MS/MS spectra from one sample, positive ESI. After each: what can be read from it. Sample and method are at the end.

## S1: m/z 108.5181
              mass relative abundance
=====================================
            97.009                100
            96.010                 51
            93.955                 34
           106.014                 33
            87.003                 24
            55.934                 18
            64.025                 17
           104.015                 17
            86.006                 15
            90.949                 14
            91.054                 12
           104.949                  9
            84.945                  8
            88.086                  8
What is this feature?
Not annotated. Retention time: 630 s.

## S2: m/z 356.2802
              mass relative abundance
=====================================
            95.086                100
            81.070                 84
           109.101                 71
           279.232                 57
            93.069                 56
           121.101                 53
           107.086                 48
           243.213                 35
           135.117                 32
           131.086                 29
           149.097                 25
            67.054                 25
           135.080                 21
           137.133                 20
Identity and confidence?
Likely formula C20H34O4 ([M+NH4]+, ion C20H38NO4+). Estimated probability 0.96. Retention time: 610 s.
Assigned peaks: 67.054 = C5H7+; 81.070 = C6H9+; 93.069 = C7H9+; 95.086 = C7H11+; 107.086 = C8H11+; 109.101 = C8H13+; 121.101 = C9H13+; 131.086 = C10H11+; 135.080 = C9H11O+; 135.117 = C10H15+; 137.133 = C10H17+; 149.097 = C10H13O+; 279.232 = C18H31O2+

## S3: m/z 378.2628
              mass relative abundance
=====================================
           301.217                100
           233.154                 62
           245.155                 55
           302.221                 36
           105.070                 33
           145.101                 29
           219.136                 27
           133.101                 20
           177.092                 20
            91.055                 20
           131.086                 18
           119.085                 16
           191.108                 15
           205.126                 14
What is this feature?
Likely formula C22H32O4 ([M+NH4]+, ion C22H36NO4+). Estimated probability 0.96. Retention time: 613 s.
Assigned peaks: 91.055 = C7H7+; 105.070 = C8H9+; 119.085 = C9H11+; 131.086 = C10H11+; 133.101 = C10H13+; 145.101 = C11H13+; 177.092 = C11H13O2+; 233.154 = C15H21O2+; 301.217 = C20H29O2+

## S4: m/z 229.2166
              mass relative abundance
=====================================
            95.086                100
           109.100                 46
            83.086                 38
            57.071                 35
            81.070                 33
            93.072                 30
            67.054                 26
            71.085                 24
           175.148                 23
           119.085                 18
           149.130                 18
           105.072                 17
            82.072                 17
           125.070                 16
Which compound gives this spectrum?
Composition C14H29O2+; not identified further. Estimated probability 0.97. Retention time: 620 s.
Possible structures for C14H28O2 [M+H]+ (probability): Myristic acid, CCCCCCCCCCCCCC(=O)O (0.22); other (0.78)
Assigned peaks: 57.071 = C4H9+; 67.054 = C5H7+; 71.085 = C5H11+; 81.070 = C6H9+; 83.086 = C6H11+; 95.086 = C7H11+

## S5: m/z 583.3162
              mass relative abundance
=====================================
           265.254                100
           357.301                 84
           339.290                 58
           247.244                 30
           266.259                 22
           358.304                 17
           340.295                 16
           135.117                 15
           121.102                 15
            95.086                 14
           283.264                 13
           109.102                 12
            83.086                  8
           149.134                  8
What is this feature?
Likely formula C27H50O11S ([M+H]+, ion C27H51O11S+). Estimated probability 0.91. Retention time: 635 s.
Assigned peaks: 83.086 = C6H11+; 95.086 = C7H11+; 109.102 = C8H13+; 121.102 = C9H13+; 135.117 = C10H15+; 265.254 = C18H33O+; 283.264 = C18H35O2+; 339.290 = C21H39O3+; 357.301 = C21H41O4+

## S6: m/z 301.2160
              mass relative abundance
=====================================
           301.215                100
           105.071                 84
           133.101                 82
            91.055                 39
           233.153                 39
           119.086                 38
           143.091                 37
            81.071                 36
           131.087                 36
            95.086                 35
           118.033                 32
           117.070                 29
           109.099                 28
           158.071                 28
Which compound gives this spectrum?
Composition C20H29O2+; not identified further. Estimated probability 0.98. Retention time: 615 s.
Assigned peaks: 81.071 = C6H9+; 91.055 = C7H7+; 95.086 = C7H11+; 105.071 = C8H9+; 117.070 = C9H9+; 119.086 = C9H11+; 133.101 = C10H13+; 233.153 = C15H21O2+; 301.215 = C20H29O2+ precursor

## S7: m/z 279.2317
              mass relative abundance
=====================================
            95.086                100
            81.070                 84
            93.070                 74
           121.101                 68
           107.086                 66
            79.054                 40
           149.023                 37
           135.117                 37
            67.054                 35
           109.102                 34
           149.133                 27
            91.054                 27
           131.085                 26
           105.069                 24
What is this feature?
Composition C18H31O2+; not identified further. Class: Fatty Acyls. Estimated probability 1.00. Retention time: 611 s.
Assigned peaks: 67.054 = C5H7+; 79.054 = C6H7+; 81.070 = C6H9+; 91.054 = C7H7+; 93.070 = C7H9+; 95.086 = C7H11+; 107.086 = C8H11+; 109.102 = C8H13+; 121.101 = C9H13+; 135.117 = C10H15+; 149.133 = C11H17+

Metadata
Organism or sample type: Dictyotales
Mass spectrometer: UHPLC-ESI-MS qTof
Preparation in this study: Algal samples extracted, analysed by UHPLC-ESI-qTOF MS/MS.
Title: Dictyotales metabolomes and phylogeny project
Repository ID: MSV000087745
